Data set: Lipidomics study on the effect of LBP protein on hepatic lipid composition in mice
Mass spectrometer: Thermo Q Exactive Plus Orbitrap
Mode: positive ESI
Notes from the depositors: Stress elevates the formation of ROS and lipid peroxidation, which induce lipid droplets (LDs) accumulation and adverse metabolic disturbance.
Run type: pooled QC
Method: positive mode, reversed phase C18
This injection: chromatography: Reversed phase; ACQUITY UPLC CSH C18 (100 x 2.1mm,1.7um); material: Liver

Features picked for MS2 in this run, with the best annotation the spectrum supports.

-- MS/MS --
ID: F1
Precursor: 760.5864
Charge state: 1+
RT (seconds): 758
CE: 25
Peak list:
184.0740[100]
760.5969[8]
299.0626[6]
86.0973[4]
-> Lipid: PC 34:1 (C42H82NO8P, [M+H]+). Only the total of carbons and double bonds is known.
Annotated peaks: 86.0973 C5H12N+; 184.0740 C5H15NO4P+; 760.5969 C42H83NO8P+ precursor

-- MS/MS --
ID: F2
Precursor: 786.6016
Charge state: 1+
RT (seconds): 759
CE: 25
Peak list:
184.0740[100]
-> phosphatidylcholine; PC 36:2; C44H84NO8P; [M+H]+. Sum composition; the individual chains are not resolved.
Annotated peaks: 184.0740 C5H15NO4P+

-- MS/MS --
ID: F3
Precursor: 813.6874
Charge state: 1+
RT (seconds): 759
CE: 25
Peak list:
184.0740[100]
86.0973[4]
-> Lipid SM 42:2;O2 (C47H93N2O6P, [M+H]+); chains and positions are not fixed. Confidence 0.98.
Annotated peaks: 86.0973 C5H12N+; 184.0740 C5H15NO4P+

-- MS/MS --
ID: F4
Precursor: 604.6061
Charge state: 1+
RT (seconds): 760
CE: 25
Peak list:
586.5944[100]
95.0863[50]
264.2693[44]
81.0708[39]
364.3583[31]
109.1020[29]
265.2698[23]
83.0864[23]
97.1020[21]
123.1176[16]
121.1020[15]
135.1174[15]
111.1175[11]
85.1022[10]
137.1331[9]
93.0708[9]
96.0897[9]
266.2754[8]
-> Fragments are those of a ceramide. Mass fits Cer 18:1;O2/22:0, C40H79NO3, as [M+H-H2O]+.
Annotated peaks: 81.0708 C6H9+; 83.0864 C6H11+; 85.1022 C6H13+; 93.0708 C7H9+; 95.0863 C7H11+; 97.1020 C7H13+; 109.1020 C8H13+; 111.1175 C8H15+; 121.1020 C9H13+; 123.1176 C9H15+; 135.1174 C10H15+; 137.1331 C10H17+; 586.5944 C40H76NO+ (loss of H2O)

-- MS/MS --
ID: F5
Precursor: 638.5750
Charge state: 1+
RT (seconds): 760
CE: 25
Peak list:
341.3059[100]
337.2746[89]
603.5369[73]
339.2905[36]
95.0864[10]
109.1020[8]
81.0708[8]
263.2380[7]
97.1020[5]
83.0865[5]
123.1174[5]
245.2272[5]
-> Lipid: DG 36:2 (C39H72O5, [M+NH4]+). Sum composition; the individual chains are not resolved.
Annotated peaks: 81.0708 C6H9+; 83.0865 C6H11+; 95.0864 C7H11+; 97.1020 C7H13+; 109.1020 C8H13+; 123.1174 C9H15+; 263.2380 C18H31O+; 603.5369 C39H71O4+ (loss of H2O + NH3)
